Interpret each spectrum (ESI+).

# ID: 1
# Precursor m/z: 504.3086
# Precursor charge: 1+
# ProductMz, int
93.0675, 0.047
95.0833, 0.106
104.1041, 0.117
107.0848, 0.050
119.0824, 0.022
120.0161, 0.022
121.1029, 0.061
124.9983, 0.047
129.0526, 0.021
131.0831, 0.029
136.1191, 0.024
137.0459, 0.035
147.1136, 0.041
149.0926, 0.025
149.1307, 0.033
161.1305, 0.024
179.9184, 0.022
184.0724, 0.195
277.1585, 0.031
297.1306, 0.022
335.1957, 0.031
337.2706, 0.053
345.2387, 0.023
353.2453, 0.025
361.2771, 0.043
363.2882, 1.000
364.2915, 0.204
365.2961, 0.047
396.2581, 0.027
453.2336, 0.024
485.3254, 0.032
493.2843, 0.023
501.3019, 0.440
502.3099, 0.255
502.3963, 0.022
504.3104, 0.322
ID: Ion formula C25H47NO7P+; adduct and structure open. Likely class: Glycerophospholipids. RT = 7.5 min.
Annotated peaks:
m/z 504.3104 C25H47NO7P+ (precursor)
m/z 363.2882 C23H39O3+
m/z 337.2706 C21H37O3+
m/z 184.0724 C5H15NO4P+
m/z 124.9983 C2H6O4P+
m/z 107.0848 C8H11+

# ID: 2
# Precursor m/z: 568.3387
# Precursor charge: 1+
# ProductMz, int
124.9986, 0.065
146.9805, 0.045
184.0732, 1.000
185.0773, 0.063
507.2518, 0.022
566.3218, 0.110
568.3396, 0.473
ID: Ion formula C30H51NO7P+; adduct and structure open. Likely class: Glycerophospholipids. RT = 7.2 min.
Annotated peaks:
m/z 568.3396 C30H51NO7P+ (precursor)
m/z 184.0732 C5H15NO4P+
m/z 124.9986 C2H6O4P+

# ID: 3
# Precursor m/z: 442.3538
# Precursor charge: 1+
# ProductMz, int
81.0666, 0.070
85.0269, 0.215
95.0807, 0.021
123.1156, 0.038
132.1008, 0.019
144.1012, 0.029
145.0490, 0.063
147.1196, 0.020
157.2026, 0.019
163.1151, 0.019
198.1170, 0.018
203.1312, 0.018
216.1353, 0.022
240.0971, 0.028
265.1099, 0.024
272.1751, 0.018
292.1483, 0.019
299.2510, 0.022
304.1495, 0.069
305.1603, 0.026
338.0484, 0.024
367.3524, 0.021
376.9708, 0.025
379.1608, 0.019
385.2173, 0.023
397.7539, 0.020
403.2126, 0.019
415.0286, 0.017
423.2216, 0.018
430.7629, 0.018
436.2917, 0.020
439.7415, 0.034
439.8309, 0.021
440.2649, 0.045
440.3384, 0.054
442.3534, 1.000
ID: Fragments are those of a acylcarnitine. Mass fits CAR 18:1;O, C25H47NO5, as [M+H]+. RT = 7.4 min.
Annotated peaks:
m/z 442.3534 C25H48NO5+ (precursor)
m/z 145.0490 C6H9O4+
m/z 144.1012 C7H14NO2+
m/z 132.1008 C6H14NO2+
m/z 123.1156 C9H15+

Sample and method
Organism or sample type: Mus musculus
MS platform: maXis
Preparation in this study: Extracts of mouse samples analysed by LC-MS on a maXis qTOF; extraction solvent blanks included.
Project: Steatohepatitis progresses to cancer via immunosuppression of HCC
